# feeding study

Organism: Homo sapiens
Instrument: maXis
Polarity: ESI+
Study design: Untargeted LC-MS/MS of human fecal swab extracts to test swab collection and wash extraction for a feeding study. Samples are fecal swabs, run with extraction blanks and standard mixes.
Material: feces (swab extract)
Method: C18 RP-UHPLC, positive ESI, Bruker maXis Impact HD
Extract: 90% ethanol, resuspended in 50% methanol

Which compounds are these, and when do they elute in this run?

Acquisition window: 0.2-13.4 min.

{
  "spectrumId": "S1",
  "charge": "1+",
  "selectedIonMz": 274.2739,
  "ions": [[88.076,95],[102.091,67],[106.087,148],[107.085,105,"C8H11+"],[109.066,74],[121.104,66],[123.081,126],[159.120,84],[256.264,321,"C16H34NO+ loss of H2O"],[274.276,1000,"C16H36NO2+ (precursor)"]]
}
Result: The ion is C16H36NO2+. Confidence 0.97. Observed at 5.8 min.

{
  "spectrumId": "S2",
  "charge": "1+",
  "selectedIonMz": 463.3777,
  "ions": [[149.095,118,"C10H13O+"],[163.111,117,"C11H15O+"],[165.091,1000,"C10H13O2+"],[166.094,153],[177.091,88,"C11H13O2+"],[191.106,120,"C12H15O2+"],[205.121,156,"C13H17O2+"],[219.138,95,"C14H19O2+"],[427.357,141,"C29H47O2+ loss of 2 H2O"],[461.361,89]]
}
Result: Likely formula C29H50O4 ([M+H]+, ion C29H51O4+). Confidence 0.96. Observed at 8.7 min.
Candidates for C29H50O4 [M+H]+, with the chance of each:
- Cc1c(C)c2c(c(C)c1O)CCC(C)(CCCC(C)CCCC(C)(O)CCCC(C)(C)O)O2, p=0.22
- Cc1c(C)c2c(c(C)c1O)CCC(C)(CCCC(C)CC(O)CC(C)CCCC(C)(C)O)O2, p=0.05
- CC1=C(C)C(=O)C(CCC(C)(O)CCCC(C)CCCC(C)CCCC(C)CO)=C(C)C1=O, p=0.04
- none of these, p=0.69

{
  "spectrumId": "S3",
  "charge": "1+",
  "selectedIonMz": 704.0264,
  "ions": [[73.029,222,"C3H5O2+"],[80.055,182],[87.044,212,"C4H7O2+"],[89.060,791,"C4H9O2+"],[102.068,408],[124.080,550],[133.086,1000,"C6H13O3+"],[146.094,279,"C5H12N3O2+"],[166.089,168],[177.112,577,"C8H17O4+"]]
}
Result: Level 4: C18H20ClF2N3O22 | [M+H]+. Observed at 6.1 min.

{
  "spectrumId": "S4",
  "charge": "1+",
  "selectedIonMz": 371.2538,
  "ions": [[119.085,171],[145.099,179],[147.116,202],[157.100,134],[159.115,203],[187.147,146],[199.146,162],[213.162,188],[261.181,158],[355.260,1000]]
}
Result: Level 3: related to the [M+Na]+ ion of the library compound, CC(CCC(=O)O)C1CCC2C3CC(=O)C4CC(O)CCC4(C)C3CCC12C, with -C2H2O (-42.0106 Da). Ion C22H36NaO3+, neutral C22H36O3. Treat the relationship as a lead only. Observed at 5.9 min.

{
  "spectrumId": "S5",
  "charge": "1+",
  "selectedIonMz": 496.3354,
  "ions": [[86.096,64,"C5H12N+"],[104.106,232,"C5H14NO+"],[124.999,77,"C2H6O4P+"],[165.090,39],[184.072,1000],[185.075,58],[258.108,25,"C8H21NO6P+"],[313.271,44],[478.322,42],[496.334,125]]
}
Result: C24H50NO7P, seen as [M+H]+: LPC 16:0. The spectrum gives chain length, not branching or attachment site. Observed at 7.0 min.

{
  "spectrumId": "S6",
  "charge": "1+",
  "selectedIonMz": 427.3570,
  "ions": [[137.095,69,"C9H13O+"],[149.096,106,"C10H13O+"],[163.111,113,"C11H15O+"],[165.091,1000,"C10H13O2+"],[166.095,113],[175.112,59,"C12H15O+"],[177.091,148,"C11H13O2+"],[191.105,111,"C12H15O2+"],[203.107,81,"C13H15O2+"],[205.121,135,"C13H17O2+"]]
}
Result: The ion is C29H47O2+. Confidence 0.94. Observed at 8.7 min.
Candidates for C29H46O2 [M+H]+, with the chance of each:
- CC(C)=CCCC(C)=CCCC(C)CCCC1(C)CCc2c(C)c(O)c(C)c(C)c2O1, p=0.42
- none of these, p=0.58

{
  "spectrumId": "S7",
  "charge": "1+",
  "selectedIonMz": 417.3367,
  "ions": [[109.101,262,"C8H13+"],[145.102,389,"C11H13+"],[159.117,382,"C12H15+"],[161.132,234,"C12H17+"],[171.118,219,"C13H15+"],[213.164,230,"C16H21+"],[255.211,234,"C19H27+"],[381.317,286,"C27H41O+ loss of 2 H2O"],[399.326,1000,"C27H43O2+ loss of H2O"],[400.331,342]]
}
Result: Likely formula C27H48O5 ([M+H-2H2O]+, ion C27H45O3+). Confidence 0.87. Observed at 5.8 min.
Candidates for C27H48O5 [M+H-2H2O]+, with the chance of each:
- CC(CO)CC(O)CC(C)C1CCC2C3C(O)CC4CC(O)CCC4(C)C3CC(O)C12C, p=0.06
- Latimerol, CC(CCCC(CO)CO)C1CCC2C3C(O)CC4CC(O)CCC4(C)C3CC(O)C12C, p=0.05
- 5beta-Bufol, CC(CCCC(C)(O)CO)C1CCC2C3C(O)CC4CC(O)CCC4(C)C3CC(O)C12C, p=0.04
- none of these, p=0.85

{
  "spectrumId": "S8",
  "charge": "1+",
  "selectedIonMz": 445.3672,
  "ions": [[123.081,128,"C8H11O+"],[149.096,214,"C10H13O+"],[165.091,1000,"C10H13O2+"],[166.095,167],[177.091,162,"C11H13O2+"],[191.107,155,"C12H15O2+"],[203.106,132,"C13H15O2+"],[205.122,220,"C13H17O2+"],[255.120,109],[427.356,144,"C29H47O2+ loss of H2O"]]
}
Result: The ion is C29H49O3+. Confidence 1.00. Observed at 8.7 min.
